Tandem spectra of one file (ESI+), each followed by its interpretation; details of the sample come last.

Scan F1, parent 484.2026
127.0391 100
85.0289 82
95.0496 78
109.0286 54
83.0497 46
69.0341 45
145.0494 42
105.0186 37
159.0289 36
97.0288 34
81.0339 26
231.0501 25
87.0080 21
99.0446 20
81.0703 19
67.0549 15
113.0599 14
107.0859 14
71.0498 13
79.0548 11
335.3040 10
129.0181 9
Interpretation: C19H34NO13+; most likely C19H30O13 as [M+NH4]+. No structure assigned. tR 4.5 min.
Peak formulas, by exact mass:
231.0501 C9H11O7+
159.0289 C6H7O5+
145.0494 C6H9O4+
129.0181 C5H5O4+
127.0391 C6H7O3+
113.0599 C6H9O2+
109.0286 C6H5O2+
107.0859 C8H11+
105.0186 C3H5O4+
99.0446 C5H7O2+
97.0288 C5H5O2+
95.0496 C6H7O+
87.0080 C3H3O3+
85.0289 C4H5O2+
83.0497 C5H7O+
81.0703 C6H9+
81.0339 C5H5O+
79.0548 C6H7+
71.0498 C4H7O+
69.0341 C4H5O+
67.0549 C5H7+

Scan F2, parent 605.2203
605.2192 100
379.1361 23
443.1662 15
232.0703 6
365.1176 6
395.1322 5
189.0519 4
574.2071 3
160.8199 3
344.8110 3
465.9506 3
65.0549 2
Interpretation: C28H38NaO13+; most likely C28H38O13 as [M+Na]+. No structure assigned. tR 4.6 min.
Peak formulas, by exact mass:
605.2192 precursor
443.1662 C22H28NaO8+
379.1361 C17H24NaO8+
232.0703 C11H13NaO4+•
189.0519 C9H10NaO3+
Possible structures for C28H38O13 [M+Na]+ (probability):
COc1cc(C=CCO)cc(OC)c1OC(CO)Cc1cc(OC)c(OC2OC(CO)C(O)C(O)C2O)c(OC)c1 (in silico), p=0.16
COc1cc(C=CCO)cc(OC)c1OC(C)C(O)c1cc(OC)c(OC2OC(CO)C(O)C(O)C2O)c(OC)c1, p=0.07
none of these, p=0.77

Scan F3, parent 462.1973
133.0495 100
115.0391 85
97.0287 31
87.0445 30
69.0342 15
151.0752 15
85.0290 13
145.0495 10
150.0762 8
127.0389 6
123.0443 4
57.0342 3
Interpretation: Level 3: related to the [M+NH4]+ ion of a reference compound, CC(C)=CCc1cc(OC2OC(COC3OCC(O)(CO)C3O)C(O)C(O)C2O)ccc1O, with -C2H4 (-28.0313 Da). So [M+NH4]+ of C20H28O11. The link is tentative. tR 4.6 min.
Peak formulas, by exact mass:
151.0752 C9H11O2+
150.0762 C5H12NO4+
145.0495 C6H9O4+
133.0495 C5H9O4+
127.0389 C6H7O3+
123.0443 C7H7O2+
115.0391 C5H7O3+
97.0287 C5H5O2+
87.0445 C4H7O2+
85.0290 C4H5O2+
69.0342 C4H5O+
57.0342 C3H5O+

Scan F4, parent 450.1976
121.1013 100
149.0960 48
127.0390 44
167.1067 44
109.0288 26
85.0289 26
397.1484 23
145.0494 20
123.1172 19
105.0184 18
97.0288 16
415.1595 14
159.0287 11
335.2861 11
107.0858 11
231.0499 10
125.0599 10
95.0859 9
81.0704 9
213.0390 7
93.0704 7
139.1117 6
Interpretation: C19H32NO11+; most likely C19H28O11 as [M+NH4]+. No structure assigned. tR 4.7 min.
Peak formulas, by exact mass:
415.1595 C19H27O10+
397.1484 C19H25O9+
231.0499 C9H11O7+
213.0390 C9H9O6+
167.1067 C10H15O2+
159.0287 C6H7O5+
149.0960 C10H13O+
145.0494 C6H9O4+
139.1117 C9H15O+
127.0390 C6H7O3+
125.0599 C7H9O2+
123.1172 C9H15+
121.1013 C9H13+
109.0288 C6H5O2+
107.0858 C8H11+
105.0184 C3H5O4+
97.0288 C5H5O2+
95.0859 C7H11+
93.0704 C7H9+
85.0289 C4H5O2+
81.0704 C6H9+

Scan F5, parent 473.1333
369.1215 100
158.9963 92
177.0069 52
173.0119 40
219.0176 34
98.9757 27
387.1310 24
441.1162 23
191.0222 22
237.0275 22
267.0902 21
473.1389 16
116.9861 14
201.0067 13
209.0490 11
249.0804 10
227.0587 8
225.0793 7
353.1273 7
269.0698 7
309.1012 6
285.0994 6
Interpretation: Unknown. tR 4.9 min.

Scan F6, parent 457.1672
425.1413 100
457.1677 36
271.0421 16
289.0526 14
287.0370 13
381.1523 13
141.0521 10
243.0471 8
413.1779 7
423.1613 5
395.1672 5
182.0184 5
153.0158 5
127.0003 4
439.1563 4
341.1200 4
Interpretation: C19H30NaO11+; most likely C19H30O11 as [M+Na]+. No structure assigned. tR 4.9 min.
Peak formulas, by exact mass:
457.1677 precursor
439.1563 C19H28NaO10+
425.1413 C18H26NaO10+
413.1779 C18H30NaO9+
395.1672 C18H28NaO8+
381.1523 C17H26NaO8+
289.0526 C9H14NaO9+
287.0370 C9H12NaO9+
271.0421 C9H12NaO8+
243.0471 C8H12NaO7+
153.0158 C5H6NaO4+
141.0521 C5H10NaO3+
127.0003 C3H4NaO4+

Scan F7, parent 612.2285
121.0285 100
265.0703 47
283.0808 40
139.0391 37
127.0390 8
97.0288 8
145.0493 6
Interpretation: C28H38NO14+; most likely C28H34O14 as [M+NH4]+. No structure assigned. tR 5.0 min.
Peak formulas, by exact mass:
283.0808 C13H15O7+
265.0703 C13H13O6+
145.0493 C6H9O4+
139.0391 C7H7O3+
127.0390 C6H7O3+
121.0285 C7H5O2+
97.0288 C5H5O2+

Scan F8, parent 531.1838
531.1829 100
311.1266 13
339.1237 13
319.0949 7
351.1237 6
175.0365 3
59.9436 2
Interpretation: C25H32NaO11+; most likely C25H32O11 as [M+Na]+. No structure assigned. This ion alone may not settle the call. tR 5.0 min.
Peak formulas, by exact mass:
531.1829 precursor
339.1237 C20H19O5+
319.0949 C18H16NaO4+
175.0365 C8H8NaO3+

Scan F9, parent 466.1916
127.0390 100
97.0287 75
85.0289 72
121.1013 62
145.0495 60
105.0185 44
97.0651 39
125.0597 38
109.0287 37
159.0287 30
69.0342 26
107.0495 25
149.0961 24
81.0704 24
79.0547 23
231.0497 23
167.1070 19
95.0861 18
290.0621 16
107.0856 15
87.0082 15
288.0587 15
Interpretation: C19H32NO12+; most likely C19H28O12 as [M+NH4]+. No structure assigned. tR 5.1 min.
Peak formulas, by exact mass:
290.0621 C11H14O9+•
231.0497 C9H11O7+
167.1070 C10H15O2+
159.0287 C6H7O5+
149.0961 C10H13O+
145.0495 C6H9O4+
127.0390 C6H7O3+
125.0597 C7H9O2+
121.1013 C9H13+
109.0287 C6H5O2+
107.0856 C8H11+
107.0495 C7H7O+
105.0185 C3H5O4+
97.0651 C6H9O+
97.0287 C5H5O2+
95.0861 C7H11+
87.0082 C3H3O3+
85.0289 C4H5O2+
81.0704 C6H9+
79.0547 C6H7+
69.0342 C4H5O+

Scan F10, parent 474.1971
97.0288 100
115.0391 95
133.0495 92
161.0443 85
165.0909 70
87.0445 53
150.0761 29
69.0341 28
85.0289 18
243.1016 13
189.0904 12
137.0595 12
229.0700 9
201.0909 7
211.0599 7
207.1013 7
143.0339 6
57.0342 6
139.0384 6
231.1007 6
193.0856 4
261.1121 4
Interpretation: Composition C21H32NO11+; not identified further. tR 5.1 min.
Peak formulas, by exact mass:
243.1016 C15H15O3+
231.1007 C14H15O3+
229.0700 C10H13O6+
211.0599 C10H11O5+
207.1013 C12H15O3+
201.0909 C13H13O2+
193.0856 C11H13O3+
189.0904 C12H13O2+
165.0909 C10H13O2+
161.0443 C6H9O5+
150.0761 C5H12NO4+
143.0339 C6H7O4+
139.0384 C7H7O3+
137.0595 C8H9O2+
133.0495 C5H9O4+
115.0391 C5H7O3+
97.0288 C5H5O2+
87.0445 C4H7O2+
85.0289 C4H5O2+
69.0341 C4H5O+
57.0342 C3H5O+

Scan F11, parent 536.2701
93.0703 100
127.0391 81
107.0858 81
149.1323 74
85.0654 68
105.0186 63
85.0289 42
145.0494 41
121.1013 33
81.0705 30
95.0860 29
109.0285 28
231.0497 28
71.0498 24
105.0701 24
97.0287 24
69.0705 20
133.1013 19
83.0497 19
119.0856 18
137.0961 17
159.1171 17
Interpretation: C24H42NO12+; most likely C24H38O12 as [M+NH4]+. No structure assigned. tR 5.1 min.
Peak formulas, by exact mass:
231.0497 C9H11O7+
159.1171 C12H15+
149.1323 C11H17+
145.0494 C6H9O4+
137.0961 C9H13O+
133.1013 C10H13+
127.0391 C6H7O3+
121.1013 C9H13+
119.0856 C9H11+
109.0285 C6H5O2+
107.0858 C8H11+
105.0701 C8H9+
105.0186 C3H5O4+
97.0287 C5H5O2+
95.0860 C7H11+
93.0703 C7H9+
85.0654 C5H9O+
85.0289 C4H5O2+
83.0497 C5H7O+
81.0705 C6H9+
71.0498 C4H7O+
69.0705 C5H9+

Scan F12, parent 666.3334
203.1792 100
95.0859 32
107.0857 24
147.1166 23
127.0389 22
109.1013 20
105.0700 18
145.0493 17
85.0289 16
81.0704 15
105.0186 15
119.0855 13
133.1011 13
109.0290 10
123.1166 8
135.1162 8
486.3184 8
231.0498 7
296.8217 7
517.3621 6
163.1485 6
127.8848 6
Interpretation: C30H52NO15+; most likely C30H48O15 as [M+NH4]+. No structure assigned. tR 5.2 min.
Peak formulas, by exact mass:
231.0498 C9H11O7+
203.1792 C15H23+
163.1485 C12H19+
147.1166 C11H15+
145.0493 C6H9O4+
135.1162 C10H15+
133.1011 C10H13+
127.0389 C6H7O3+
123.1166 C9H15+
119.0855 C9H11+
109.1013 C8H13+
109.0290 C6H5O2+
107.0857 C8H11+
105.0700 C8H9+
105.0186 C3H5O4+
95.0859 C7H11+
85.0289 C4H5O2+
81.0704 C6H9+

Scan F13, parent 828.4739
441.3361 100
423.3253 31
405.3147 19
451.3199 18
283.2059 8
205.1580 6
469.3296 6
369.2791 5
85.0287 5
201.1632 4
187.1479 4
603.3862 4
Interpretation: C42H70NO15+; most likely C42H66O15 as [M+NH4]+. No structure assigned. tR 5.3 min.
Peak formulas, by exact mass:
469.3296 C30H45O4+
451.3199 C30H43O3+
441.3361 C29H45O3+
423.3253 C29H43O2+
405.3147 C29H41O+
369.2791 C25H37O2+
283.2059 C20H27O+
205.1580 C14H21O+
201.1632 C15H21+
85.0287 C4H5O2+

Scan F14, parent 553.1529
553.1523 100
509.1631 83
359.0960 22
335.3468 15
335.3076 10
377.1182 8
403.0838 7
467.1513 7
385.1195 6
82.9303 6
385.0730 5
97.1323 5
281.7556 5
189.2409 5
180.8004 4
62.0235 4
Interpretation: C23H30NaO14+; most likely C23H30O14 as [M+Na]+. No structure assigned. This ion alone may not settle the call. tR 5.3 min.
Peak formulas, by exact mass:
553.1523 precursor
509.1631 C22H30NaO12+
467.1513 C20H28NaO11+
403.0838 C14H20NaO12+
385.0730 C14H18NaO11+

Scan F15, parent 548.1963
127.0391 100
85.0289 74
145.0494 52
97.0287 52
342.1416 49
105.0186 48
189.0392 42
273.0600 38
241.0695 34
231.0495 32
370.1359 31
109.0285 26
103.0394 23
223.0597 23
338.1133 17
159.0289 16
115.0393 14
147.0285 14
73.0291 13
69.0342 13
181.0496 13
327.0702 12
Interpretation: Composition C23H34NO14+; not identified further. tR 5.3 min.
Peak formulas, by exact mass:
370.1359 C13H24NO11+
342.1416 C12H24NO10+
327.0702 C14H15O9+
273.0600 C11H13O8+
231.0495 C9H11O7+
223.0597 C11H11O5+
189.0392 C7H9O6+
181.0496 C9H9O4+
159.0289 C6H7O5+
147.0285 C5H7O5+
145.0494 C6H9O4+
127.0391 C6H7O3+
115.0393 C5H7O3+
109.0285 C6H5O2+
105.0186 C3H5O4+
103.0394 C4H7O3+
97.0287 C5H5O2+
85.0289 C4H5O2+
73.0291 C3H5O2+
69.0342 C4H5O+

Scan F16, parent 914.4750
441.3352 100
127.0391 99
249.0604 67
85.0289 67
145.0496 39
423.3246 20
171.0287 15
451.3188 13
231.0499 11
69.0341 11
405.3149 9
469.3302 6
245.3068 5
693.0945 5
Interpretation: C45H72NO18+; most likely C45H68O18 as [M+NH4]+. No structure assigned. tR 5.5 min.
Peak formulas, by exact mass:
469.3302 C30H45O4+
451.3188 C30H43O3+
441.3352 C29H45O3+
423.3246 C29H43O2+
405.3149 C29H41O+
249.0604 C9H13O8+
231.0499 C9H11O7+
171.0287 C7H7O5+
145.0496 C6H9O4+
127.0391 C6H7O3+
85.0289 C4H5O2+
69.0341 C4H5O+

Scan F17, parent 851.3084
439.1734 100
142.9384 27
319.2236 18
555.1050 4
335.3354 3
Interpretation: No annotation. tR 5.5 min.

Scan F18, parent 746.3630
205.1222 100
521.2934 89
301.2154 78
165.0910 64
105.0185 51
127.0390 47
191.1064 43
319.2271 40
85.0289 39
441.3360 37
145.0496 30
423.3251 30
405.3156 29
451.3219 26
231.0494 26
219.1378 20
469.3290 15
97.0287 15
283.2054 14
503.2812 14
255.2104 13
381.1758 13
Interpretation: C35H56NO16+; most likely C35H52O16 as [M+NH4]+. No structure assigned. tR 5.6 min.
Peak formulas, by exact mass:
521.2934 C25H45O11+
503.2812 C32H39O5+
451.3219 C30H43O3+
441.3360 C29H45O3+
423.3251 C29H43O2+
405.3156 C29H41O+
381.1758 C16H29O10+
319.2271 C20H31O3+
301.2154 C20H29O2+
283.2054 C20H27O+
255.2104 C19H27+
231.0494 C9H11O7+
219.1378 C14H19O2+
205.1222 C13H17O2+
191.1064 C12H15O2+
165.0910 C10H13O2+
145.0496 C6H9O4+
127.0390 C6H7O3+
105.0185 C3H5O4+
97.0287 C5H5O2+
85.0289 C4H5O2+

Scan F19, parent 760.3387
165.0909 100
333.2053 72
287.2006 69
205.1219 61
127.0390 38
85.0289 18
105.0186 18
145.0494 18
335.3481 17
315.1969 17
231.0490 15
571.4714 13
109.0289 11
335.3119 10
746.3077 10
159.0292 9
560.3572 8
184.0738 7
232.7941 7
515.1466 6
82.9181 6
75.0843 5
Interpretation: C35H54NO17+; most likely C35H50O17 as [M+NH4]+. No structure assigned. tR 5.6 min.
Peak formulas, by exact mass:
560.3572 C32H50NO7+
333.2053 C20H29O4+
315.1969 C20H27O3+
287.2006 C19H27O2+
231.0490 C9H11O7+
205.1219 C13H17O2+
165.0909 C10H13O2+
159.0292 C6H7O5+
145.0494 C6H9O4+
127.0390 C6H7O3+
109.0289 C6H5O2+
105.0186 C3H5O4+
85.0289 C4H5O2+

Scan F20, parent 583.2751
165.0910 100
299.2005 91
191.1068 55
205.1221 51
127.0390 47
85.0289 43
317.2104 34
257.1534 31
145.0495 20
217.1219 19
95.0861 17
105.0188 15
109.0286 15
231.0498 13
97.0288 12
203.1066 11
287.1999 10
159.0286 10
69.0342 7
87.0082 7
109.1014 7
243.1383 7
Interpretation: C29H43O12+; most likely C29H42O12 as [M+H]+. No structure assigned. Class: Prenol lipids. tR 5.6 min.
Peak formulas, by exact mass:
317.2104 C20H29O3+
299.2005 C20H27O2+
287.1999 C19H27O2+
257.1534 C17H21O2+
243.1383 C16H19O2+
231.0498 C9H11O7+
217.1219 C14H17O2+
205.1221 C13H17O2+
203.1066 C13H15O2+
191.1068 C12H15O2+
165.0910 C10H13O2+
159.0286 C6H7O5+
145.0495 C6H9O4+
127.0390 C6H7O3+
109.1014 C8H13+
109.0286 C6H5O2+
105.0188 C3H5O4+
97.0288 C5H5O2+
95.0861 C7H11+
87.0082 C3H3O3+
85.0289 C4H5O2+
69.0342 C4H5O+

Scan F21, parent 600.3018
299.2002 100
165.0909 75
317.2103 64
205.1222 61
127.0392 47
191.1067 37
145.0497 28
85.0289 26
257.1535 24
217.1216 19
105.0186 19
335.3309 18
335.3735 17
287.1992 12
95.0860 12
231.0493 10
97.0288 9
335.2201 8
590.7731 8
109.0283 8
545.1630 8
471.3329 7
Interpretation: C29H46NO12+; most likely C29H42O12 as [M+NH4]+. No structure assigned. Class: Prenol lipids. tR 5.7 min.
Peak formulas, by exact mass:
335.3309 C23H43O+
317.2103 C20H29O3+
299.2002 C20H27O2+
257.1535 C17H21O2+
231.0493 C9H11O7+
217.1216 C14H17O2+
205.1222 C13H17O2+
191.1067 C12H15O2+
165.0909 C10H13O2+
145.0497 C6H9O4+
127.0392 C6H7O3+
109.0283 C6H5O2+
105.0186 C3H5O4+
97.0288 C5H5O2+
95.0860 C7H11+
85.0289 C4H5O2+

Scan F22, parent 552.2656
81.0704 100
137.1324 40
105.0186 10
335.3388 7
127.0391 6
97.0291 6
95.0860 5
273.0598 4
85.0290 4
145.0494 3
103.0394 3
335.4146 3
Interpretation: C24H42NO13+; most likely C24H38O13 as [M+NH4]+. No structure assigned. Class: Fatty Acyls. tR 5.7 min.
Peak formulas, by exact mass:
273.0598 C11H13O8+
137.1324 C10H17+
127.0391 C6H7O3+
105.0186 C3H5O4+
97.0291 C5H5O2+
95.0860 C7H11+
81.0704 C6H9+

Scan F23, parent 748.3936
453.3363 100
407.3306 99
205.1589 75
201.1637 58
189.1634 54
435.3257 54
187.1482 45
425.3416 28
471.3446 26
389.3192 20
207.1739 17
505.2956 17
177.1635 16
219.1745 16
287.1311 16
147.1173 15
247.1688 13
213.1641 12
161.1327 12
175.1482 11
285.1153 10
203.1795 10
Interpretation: C36H62NO13S+; most likely C36H58O13S as [M+NH4]+. No structure assigned. tR 5.8 min.
Peak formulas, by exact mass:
453.3363 C30H45O3+
425.3416 C29H45O2+
407.3306 C29H43O+
389.3192 C29H41+
287.1311 C14H23O4S+
285.1153 C14H21O4S+
247.1688 C16H23O2+
219.1745 C15H23O+
213.1641 C16H21+
207.1739 C14H23O+
205.1589 C14H21O+
203.1795 C15H23+
201.1637 C15H21+
189.1634 C14H21+
187.1482 C14H19+
177.1635 C13H21+
175.1482 C13H19+
161.1327 C12H17+
147.1173 C11H15+

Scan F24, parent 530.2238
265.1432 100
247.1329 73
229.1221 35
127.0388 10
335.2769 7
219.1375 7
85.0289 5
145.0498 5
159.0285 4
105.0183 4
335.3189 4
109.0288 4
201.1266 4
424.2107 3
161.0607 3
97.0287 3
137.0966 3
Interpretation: C24H36NO12+; most likely C24H32O12 as [M+NH4]+. No structure assigned. tR 5.8 min.
Peak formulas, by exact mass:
265.1432 C15H21O4+
247.1329 C15H19O3+
229.1221 C15H17O2+
219.1375 C14H19O2+
159.0285 C6H7O5+
145.0498 C6H9O4+
127.0388 C6H7O3+
105.0183 C3H5O4+
85.0289 C4H5O2+

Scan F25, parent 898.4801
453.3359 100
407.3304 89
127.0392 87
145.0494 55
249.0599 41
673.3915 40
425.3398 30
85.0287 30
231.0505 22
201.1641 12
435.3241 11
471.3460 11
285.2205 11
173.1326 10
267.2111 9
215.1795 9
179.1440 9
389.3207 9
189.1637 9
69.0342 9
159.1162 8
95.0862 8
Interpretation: Composition C45H72NO17+; not identified further. tR 5.9 min.
Peak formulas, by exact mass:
471.3460 C30H47O4+
453.3359 C30H45O3+
435.3241 C30H43O2+
425.3398 C29H45O2+
407.3304 C29H43O+
389.3207 C29H41+
285.2205 C20H29O+
267.2111 C20H27+
249.0599 C9H13O8+
231.0505 C9H11O7+
215.1795 C16H23+
201.1641 C15H21+
189.1637 C14H21+
179.1440 C12H19O+
173.1326 C13H17+
159.1162 C12H15+
145.0494 C6H9O4+
127.0392 C6H7O3+
95.0862 C7H11+
85.0287 C4H5O2+
69.0342 C4H5O+

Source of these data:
Organism or sample type: Melissa officinalis
Instrument: Orbitrap Fusion
Setting: botanical garden, adult live plants
Material: stem
Project: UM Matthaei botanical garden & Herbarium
Tags: Plant peptides
